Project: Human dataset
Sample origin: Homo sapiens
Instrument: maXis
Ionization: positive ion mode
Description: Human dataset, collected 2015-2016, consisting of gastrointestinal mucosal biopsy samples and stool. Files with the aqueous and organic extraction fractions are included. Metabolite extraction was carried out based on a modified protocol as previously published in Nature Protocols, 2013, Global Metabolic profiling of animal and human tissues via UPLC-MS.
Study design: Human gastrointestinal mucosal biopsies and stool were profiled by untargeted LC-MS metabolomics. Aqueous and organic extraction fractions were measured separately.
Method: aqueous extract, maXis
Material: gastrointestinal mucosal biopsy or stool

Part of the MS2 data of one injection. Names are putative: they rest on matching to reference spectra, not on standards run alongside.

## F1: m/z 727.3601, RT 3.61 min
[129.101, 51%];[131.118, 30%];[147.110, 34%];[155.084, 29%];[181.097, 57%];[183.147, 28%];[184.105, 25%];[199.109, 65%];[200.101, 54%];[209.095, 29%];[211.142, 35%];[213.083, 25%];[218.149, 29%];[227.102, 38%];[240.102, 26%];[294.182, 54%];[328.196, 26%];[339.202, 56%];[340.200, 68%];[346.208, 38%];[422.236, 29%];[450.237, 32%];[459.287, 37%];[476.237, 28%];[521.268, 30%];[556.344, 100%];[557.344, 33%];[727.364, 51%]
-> Ion C38H45F2N10O3+; neutral C38H44F2N10O3, RDBE 21; structure open.
Peak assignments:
  m/z 727.364 C38H45F2N10O3+ (precursor)
  m/z 328.196 C15H22N9+
  m/z 227.102 C11H11N6+
  m/z 218.149 C9H20N3O3+
  m/z 199.109 C7H12FN6+
  m/z 131.118 C6H15N2O+

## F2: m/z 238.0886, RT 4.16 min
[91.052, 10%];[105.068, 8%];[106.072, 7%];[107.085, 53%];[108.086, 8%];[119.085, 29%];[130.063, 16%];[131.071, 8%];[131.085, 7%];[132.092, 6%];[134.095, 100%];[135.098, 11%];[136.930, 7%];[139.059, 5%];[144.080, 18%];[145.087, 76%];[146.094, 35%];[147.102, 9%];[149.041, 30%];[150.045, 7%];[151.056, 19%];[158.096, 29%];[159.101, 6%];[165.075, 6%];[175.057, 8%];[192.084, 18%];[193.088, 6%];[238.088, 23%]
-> C12H16NO2S+; most likely C12H15NO2S as [M+H]+. No structure assigned.
Peak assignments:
  m/z 238.088 C12H16NO2S+ (precursor)
  m/z 192.084 C11H14NS+ loss of CH2O2
  m/z 175.057 C11H11S+ loss of CH5NO2
  m/z 158.096 C11H12N+ loss of CH4O2S
  m/z 151.056 C9H11S+ loss of C3H5NO2
  m/z 149.041 C9H9S+ loss of C3H7NO2
  m/z 145.087 C10H11N+•
  m/z 144.080 C10H10N+ loss of C2H6O2S
  m/z 134.095 C9H12N+
  m/z 131.085 C10H11+
  m/z 119.085 C9H11+
  m/z 107.085 C8H11+
Candidates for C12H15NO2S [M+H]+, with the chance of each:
  16% 2-(3,4-dimethylphenyl)-1,3-thiazolidine-4-carboxylic acid, Cc1ccc(C2NC(C(=O)O)CS2)cc1C
  16% 2-(3,5-dimethylphenyl)-1,3-thiazolidine-4-carboxylic acid, Cc1cc(C)cc(C2NC(C(=O)O)CS2)c1
  68% none of these

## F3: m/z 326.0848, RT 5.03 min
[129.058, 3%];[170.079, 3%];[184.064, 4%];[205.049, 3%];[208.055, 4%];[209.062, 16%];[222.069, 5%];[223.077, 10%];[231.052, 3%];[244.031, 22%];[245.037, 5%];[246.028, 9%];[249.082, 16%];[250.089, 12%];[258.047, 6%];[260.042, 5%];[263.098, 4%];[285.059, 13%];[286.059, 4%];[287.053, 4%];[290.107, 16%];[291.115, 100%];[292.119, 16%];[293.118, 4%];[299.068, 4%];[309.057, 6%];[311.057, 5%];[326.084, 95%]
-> C18H13ClFN3, seen as [M+H]+. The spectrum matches Midazolam, Cc1ncc2n1-c1ccc(Cl)cc1C(c1ccccc1F)=NC2 (MSI level 2). Isomers are not excluded.
Peak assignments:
  m/z 326.084 C18H14ClFN3+ (precursor)
  m/z 309.057 C18H11ClFN2+ loss of NH3
  m/z 291.115 C18H14FN3+•
  m/z 290.107 C18H13FN3+ loss of HCl
  m/z 258.047 C15H10ClFN+ loss of C3H4N2
  m/z 250.089 C16H11FN2+•
  m/z 249.082 C16H10FN2+ loss of C2H4ClN
  m/z 244.031 C14H8ClFN+ loss of C4H6N2
  m/z 223.077 C15H10FN+•
  m/z 209.062 C14H8FN+•
  m/z 208.055 C14H7FN+

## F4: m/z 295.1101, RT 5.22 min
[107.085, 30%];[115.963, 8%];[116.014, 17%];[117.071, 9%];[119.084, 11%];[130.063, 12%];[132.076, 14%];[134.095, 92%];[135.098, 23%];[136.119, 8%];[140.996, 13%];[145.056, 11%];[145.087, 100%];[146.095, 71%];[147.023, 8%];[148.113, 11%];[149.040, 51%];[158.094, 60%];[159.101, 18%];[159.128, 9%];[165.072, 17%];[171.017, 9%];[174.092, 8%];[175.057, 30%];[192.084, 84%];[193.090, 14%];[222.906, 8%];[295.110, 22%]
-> C14H19N2O3S+; most likely C14H18N2O3S as [M+H]+. No structure assigned.
Peak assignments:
  m/z 295.110 C14H19N2O3S+ (precursor)
  m/z 192.084 C11H14NS+
  m/z 175.057 C11H11S+
  m/z 165.072 C10H13S+
  m/z 159.101 C8H15O3+
  m/z 149.040 C9H9S+
  m/z 145.087 C10H11N+•
  m/z 134.095 C9H12N+
  m/z 130.063 C9H8N+
  m/z 119.084 C9H11+
  m/z 107.085 C8H11+

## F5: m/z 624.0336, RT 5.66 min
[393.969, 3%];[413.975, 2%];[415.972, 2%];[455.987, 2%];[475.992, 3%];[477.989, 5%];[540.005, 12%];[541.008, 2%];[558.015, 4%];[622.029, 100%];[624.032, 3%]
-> Unassigned.

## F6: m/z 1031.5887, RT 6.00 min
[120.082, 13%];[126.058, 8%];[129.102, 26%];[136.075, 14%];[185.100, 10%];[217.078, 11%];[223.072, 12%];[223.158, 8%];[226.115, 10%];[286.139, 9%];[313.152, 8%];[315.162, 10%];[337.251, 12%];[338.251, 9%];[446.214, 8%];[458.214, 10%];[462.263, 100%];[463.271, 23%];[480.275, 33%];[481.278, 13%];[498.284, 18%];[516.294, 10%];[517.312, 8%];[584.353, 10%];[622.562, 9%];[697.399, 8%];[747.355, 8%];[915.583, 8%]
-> Ion formula C52H91N2O14S2+; adduct and structure open.
Peak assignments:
  m/z 747.355 C36H59O14S+
  m/z 338.251 C16H36NO6+
  m/z 315.162 C12H27O9+
  m/z 313.152 C18H21N2O3+
  m/z 217.078 C12H13N2S+
  m/z 136.075 C8H10NO+
  m/z 120.082 C5H14NS+
Candidates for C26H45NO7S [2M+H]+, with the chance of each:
  30% Taurocholic acid, CC(CCC(=O)NCCS(=O)(=O)O)C1CCC2C3C(O)CC4CC(O)CCC4(C)C3CC(O)C12C
  4% taurohyocholic acid, CC(CCC(=O)NCCS(=O)(=O)O)C1CCC2C3C(O)C(O)C4CC(O)CCC4(C)C3CCC12C
  3% CC(CCC(=O)NCCS(=O)(=O)O)C1CCC2C3C(O)CC4CC(O)CCC4(C)C3C(O)CC12C
  63% none of these

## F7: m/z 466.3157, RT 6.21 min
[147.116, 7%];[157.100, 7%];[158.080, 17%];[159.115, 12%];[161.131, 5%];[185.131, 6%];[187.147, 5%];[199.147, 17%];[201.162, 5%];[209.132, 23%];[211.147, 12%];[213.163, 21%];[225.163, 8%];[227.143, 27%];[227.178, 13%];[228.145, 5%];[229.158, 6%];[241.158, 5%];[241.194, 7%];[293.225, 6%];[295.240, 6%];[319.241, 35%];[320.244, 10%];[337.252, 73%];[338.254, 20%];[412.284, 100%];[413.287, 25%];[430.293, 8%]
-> [M+H]+, C26H43NO6, CC(CCC(=O)NCC(=O)O)C1CCC2C3C(O)CC4CC(O)CCC4(C)C3CC(O)C12C, glycocholic acid [level 2].
Peak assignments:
  m/z 412.284 C26H38NO3+ loss of 3 H2O
  m/z 337.252 C24H33O+
  m/z 319.241 C24H31+
  m/z 241.194 C18H25+
  m/z 241.158 C17H21O+
  m/z 229.158 C16H21O+
  m/z 227.178 C17H23+
  m/z 227.143 C16H19O+
  m/z 225.163 C17H21+
  m/z 213.163 C16H21+
  m/z 211.147 C16H19+
  m/z 209.132 C16H17+
  m/z 201.162 C15H21+
  m/z 199.147 C15H19+
  m/z 187.147 C14H19+
  m/z 185.131 C14H17+
  m/z 161.131 C12H17+
  m/z 159.115 C12H15+
  m/z 158.080 C7H12NO3+
  m/z 157.100 C12H13+
  m/z 147.116 C11H15+

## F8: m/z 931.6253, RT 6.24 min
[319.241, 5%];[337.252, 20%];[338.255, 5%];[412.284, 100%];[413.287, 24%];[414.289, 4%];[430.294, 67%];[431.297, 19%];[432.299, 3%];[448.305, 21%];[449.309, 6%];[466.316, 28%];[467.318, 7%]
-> Ion formula C52H87N2O12+; adduct and structure open. Likely class: Steroids and steroid derivatives.
Peak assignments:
  m/z 448.305 C26H42NO5+
  m/z 430.294 C26H40NO4+
  m/z 337.252 C24H33O+
  m/z 319.241 C24H31+
Candidates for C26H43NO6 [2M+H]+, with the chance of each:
  30% glycocholic acid, CC(CCC(=O)NCC(=O)O)C1CCC2C3C(O)CC4CC(O)CCC4(C)C3CC(O)C12C
  70% none of these

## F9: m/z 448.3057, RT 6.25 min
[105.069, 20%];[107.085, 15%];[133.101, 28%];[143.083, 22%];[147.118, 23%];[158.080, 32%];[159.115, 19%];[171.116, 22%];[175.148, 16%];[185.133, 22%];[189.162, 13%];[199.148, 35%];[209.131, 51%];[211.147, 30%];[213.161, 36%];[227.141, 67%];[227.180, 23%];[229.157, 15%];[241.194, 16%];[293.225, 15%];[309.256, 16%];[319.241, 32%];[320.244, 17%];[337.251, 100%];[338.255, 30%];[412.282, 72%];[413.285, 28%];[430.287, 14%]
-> Ion formula C26H42NO5+; adduct and structure open.
Peak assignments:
  m/z 412.282 C26H38NO3+ loss of 2 H2O
  m/z 337.251 C24H33O+
  m/z 319.241 C24H31+
  m/z 309.256 C23H33+
  m/z 241.194 C18H25+
  m/z 229.157 C16H21O+
  m/z 227.141 C16H19O+
  m/z 211.147 C16H19+
  m/z 209.131 C16H17+
  m/z 199.148 C15H19+
  m/z 175.148 C13H19+
  m/z 171.116 C13H15+
  m/z 158.080 C7H12NO3+
  m/z 133.101 C10H13+
  m/z 107.085 C8H11+
  m/z 105.069 C8H9+

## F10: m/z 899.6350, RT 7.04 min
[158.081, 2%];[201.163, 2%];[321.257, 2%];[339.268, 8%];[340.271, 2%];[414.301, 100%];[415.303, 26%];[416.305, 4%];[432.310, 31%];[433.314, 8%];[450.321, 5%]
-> Ion formula C52H87N2O10+; adduct and structure open.
Peak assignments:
  m/z 432.310 C29H40N2O+•
  m/z 414.301 C29H38N2+•
  m/z 339.268 C24H35O+

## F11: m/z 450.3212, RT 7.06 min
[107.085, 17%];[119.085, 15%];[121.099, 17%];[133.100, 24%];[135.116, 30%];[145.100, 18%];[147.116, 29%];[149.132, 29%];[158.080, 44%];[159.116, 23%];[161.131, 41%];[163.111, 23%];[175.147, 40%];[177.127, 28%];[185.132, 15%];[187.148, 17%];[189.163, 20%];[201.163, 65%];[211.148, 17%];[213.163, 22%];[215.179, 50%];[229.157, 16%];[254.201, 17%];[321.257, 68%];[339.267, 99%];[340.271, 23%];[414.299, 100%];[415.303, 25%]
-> Ion formula C26H44NO5+; adduct and structure open. Likely class: Steroids and steroid derivatives.
Peak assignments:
  m/z 414.299 C26H40NO3+ loss of 2 H2O
  m/z 339.267 C24H35O+
  m/z 254.201 C19H26+•
  m/z 229.157 C16H21O+
  m/z 215.179 C16H23+
  m/z 213.163 C16H21+
  m/z 211.148 C16H19+
  m/z 201.163 C15H21+
  m/z 189.163 C14H21+
  m/z 187.148 C14H19+
  m/z 185.132 C14H17+
  m/z 177.127 C12H17O+
  m/z 175.147 C13H19+
  m/z 163.111 C11H15O+
  m/z 161.131 C12H17+
  m/z 159.116 C12H15+
  m/z 158.080 C7H12NO3+
  m/z 149.132 C11H17+
  m/z 147.116 C11H15+
  m/z 145.100 C11H13+
  m/z 135.116 C10H15+
  m/z 133.100 C10H13+
  m/z 119.085 C9H11+
  m/z 107.085 C8H11+

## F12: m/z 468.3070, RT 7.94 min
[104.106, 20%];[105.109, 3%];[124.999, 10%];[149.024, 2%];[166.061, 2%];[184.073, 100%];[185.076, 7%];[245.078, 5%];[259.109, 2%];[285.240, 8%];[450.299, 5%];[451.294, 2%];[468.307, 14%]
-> [M+H]+ of LPC 14:0, C22H46NO7P (rule-based lipid annotation).
Peak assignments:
  m/z 468.307 C22H47NO7P+ (precursor)
  m/z 285.240 C17H33O3+
  m/z 245.078 C7H18O7P+
  m/z 184.073 C5H15NO4P+
  m/z 124.999 C2H6O4P+
  m/z 104.106 C5H14NO+

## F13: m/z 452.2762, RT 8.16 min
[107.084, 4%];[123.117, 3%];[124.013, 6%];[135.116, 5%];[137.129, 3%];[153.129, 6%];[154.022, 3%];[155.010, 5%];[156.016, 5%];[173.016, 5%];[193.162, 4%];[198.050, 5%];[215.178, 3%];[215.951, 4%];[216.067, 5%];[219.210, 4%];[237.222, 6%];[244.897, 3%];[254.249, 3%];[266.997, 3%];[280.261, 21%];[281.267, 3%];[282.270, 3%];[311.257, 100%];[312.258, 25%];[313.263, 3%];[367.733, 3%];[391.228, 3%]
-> LPE 16:1, C21H42NO7P, [M+H]+; lysophosphatidylethanolamine by its class-specific fragments. The chain is known only by its carbons and double bonds.
Peak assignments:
  m/z 311.257 C19H35O3+
  m/z 280.261 C18H34NO+
  m/z 219.210 C16H27+
  m/z 155.010 C3H8O5P+
  m/z 135.116 C10H15+
  m/z 107.084 C8H11+

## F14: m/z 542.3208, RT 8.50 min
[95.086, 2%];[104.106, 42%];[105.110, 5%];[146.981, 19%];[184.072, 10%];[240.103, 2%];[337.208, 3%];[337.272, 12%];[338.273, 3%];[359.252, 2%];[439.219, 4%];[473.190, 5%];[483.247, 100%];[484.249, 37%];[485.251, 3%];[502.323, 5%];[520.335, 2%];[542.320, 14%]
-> C26H50NNaO7P+; most likely C26H50NO7P as [M+Na]+. No structure assigned.
Peak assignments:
  m/z 542.320 C26H50NNaO7P+ (precursor)
  m/z 483.247 C23H41NaO7P+ loss of C3H9N
  m/z 337.272 C21H37O3+
  m/z 146.981 C2H5NaO4P+
  m/z 104.106 C5H14NO+

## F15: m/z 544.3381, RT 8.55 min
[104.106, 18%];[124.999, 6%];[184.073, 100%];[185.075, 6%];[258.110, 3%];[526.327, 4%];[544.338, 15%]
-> Fragments are those of a lysophosphatidylcholine. Mass fits LPC 20:4, C28H50NO7P, as [M+H]+.
Peak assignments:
  m/z 544.338 C28H51NO7P+ (precursor)
  m/z 184.073 C5H15NO4P+
  m/z 124.999 C2H6O4P+
  m/z 104.106 C5H14NO+

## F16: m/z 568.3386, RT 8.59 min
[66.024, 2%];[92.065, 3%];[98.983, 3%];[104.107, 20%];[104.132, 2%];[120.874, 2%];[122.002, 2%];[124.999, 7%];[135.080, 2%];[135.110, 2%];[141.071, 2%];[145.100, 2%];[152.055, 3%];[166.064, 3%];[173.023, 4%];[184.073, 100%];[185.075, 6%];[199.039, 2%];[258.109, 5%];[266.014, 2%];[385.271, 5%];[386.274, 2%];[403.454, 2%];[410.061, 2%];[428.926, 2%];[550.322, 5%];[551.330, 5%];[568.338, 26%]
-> [M+H]+ of LPC 22:6, C30H50NO7P (rule-based lipid annotation). Double-bond position and branching are not determined.
Peak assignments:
  m/z 568.338 C30H51NO7P+ (precursor)
  m/z 258.109 C8H21NO6P+
  m/z 184.073 C5H15NO4P+
  m/z 124.999 C2H6O4P+
  m/z 104.107 C5H14NO+

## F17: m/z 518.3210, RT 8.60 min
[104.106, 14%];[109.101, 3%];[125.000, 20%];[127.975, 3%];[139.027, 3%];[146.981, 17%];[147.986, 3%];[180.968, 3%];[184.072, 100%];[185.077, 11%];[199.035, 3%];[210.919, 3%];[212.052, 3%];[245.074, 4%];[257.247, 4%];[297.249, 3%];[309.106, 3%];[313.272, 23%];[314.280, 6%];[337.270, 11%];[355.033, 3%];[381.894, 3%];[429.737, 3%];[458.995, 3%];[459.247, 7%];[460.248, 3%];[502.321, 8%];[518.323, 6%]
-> Ion formula C24H50NNaO7P+; adduct and structure open.
Peak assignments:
  m/z 518.323 C24H50NNaO7P+ (precursor)
  m/z 459.247 C21H41NaO7P+ loss of C3H9N
  m/z 337.270 C19H38NaO3+
  m/z 313.272 C19H37O3+
  m/z 146.981 C2H5NaO4P+
  m/z 104.106 C5H14NO+

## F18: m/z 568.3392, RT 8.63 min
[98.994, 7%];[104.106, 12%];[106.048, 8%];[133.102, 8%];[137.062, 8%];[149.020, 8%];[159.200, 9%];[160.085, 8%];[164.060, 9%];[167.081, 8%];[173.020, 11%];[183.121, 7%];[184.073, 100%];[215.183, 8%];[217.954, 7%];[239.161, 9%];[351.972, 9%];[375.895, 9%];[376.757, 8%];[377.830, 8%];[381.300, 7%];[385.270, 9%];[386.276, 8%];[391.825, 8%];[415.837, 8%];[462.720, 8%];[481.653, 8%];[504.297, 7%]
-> lysophosphatidylcholine; LPC 22:6; C30H50NO7P; [M+H]+. The chain is known only by its carbons and double bonds.
Peak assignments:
  m/z 184.073 C5H15NO4P+
  m/z 173.020 C3H10O6P+
  m/z 104.106 C5H14NO+

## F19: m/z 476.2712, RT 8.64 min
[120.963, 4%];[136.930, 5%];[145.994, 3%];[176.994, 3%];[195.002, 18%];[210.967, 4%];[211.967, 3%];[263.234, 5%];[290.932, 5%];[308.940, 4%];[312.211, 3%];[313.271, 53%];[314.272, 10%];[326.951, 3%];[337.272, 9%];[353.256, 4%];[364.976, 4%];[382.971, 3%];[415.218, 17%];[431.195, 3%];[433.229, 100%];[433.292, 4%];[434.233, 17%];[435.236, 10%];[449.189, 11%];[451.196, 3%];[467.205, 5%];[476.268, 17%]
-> C21H44NO7P, [M+Na]+: LPE 16:0 or an isomer (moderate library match). The spectrum gives chain length, not branching or attachment site.
Peak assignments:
  m/z 476.268 C21H44NNaO7P+ (precursor)
  m/z 433.229 C19H39NaO7P+ loss of C2H5N
  m/z 415.218 C19H37NaO6P+ loss of C2H7NO
  m/z 313.271 C19H37O3+
  m/z 195.002 C3H9NaO6P+

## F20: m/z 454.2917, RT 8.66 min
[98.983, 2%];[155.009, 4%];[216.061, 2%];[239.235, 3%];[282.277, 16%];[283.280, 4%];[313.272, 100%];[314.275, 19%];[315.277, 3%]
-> Lipid: LPE 16:0 (C21H44NO7P, [M+H]+). Branching and the place of the chain on the backbone are not determined.
Peak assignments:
  m/z 313.272 C19H37O3+
  m/z 282.277 C18H36NO+

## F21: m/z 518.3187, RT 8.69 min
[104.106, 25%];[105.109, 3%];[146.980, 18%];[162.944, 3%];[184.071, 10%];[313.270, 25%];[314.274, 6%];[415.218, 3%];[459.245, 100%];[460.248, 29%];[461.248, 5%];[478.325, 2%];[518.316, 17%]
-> [M+Na]+ of LPC 16:0, C24H50NO7P.
Peak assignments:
  m/z 518.316 C24H50NNaO7P+ (precursor)
  m/z 459.245 C21H41NaO7P+ loss of C3H9N
  m/z 313.270 C19H37O3+
  m/z 146.980 C2H5NaO4P+
  m/z 104.106 C5H14NO+

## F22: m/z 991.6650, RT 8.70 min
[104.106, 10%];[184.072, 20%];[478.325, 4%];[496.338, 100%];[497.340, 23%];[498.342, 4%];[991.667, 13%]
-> Ion formula C48H101N2O14P2+; adduct and structure open.
Peak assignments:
  m/z 991.667 C48H101N2O14P2+ (precursor)
  m/z 478.325 C24H49NO6P+
  m/z 184.072 C5H15NO4P+
  m/z 104.106 C5H14NO+
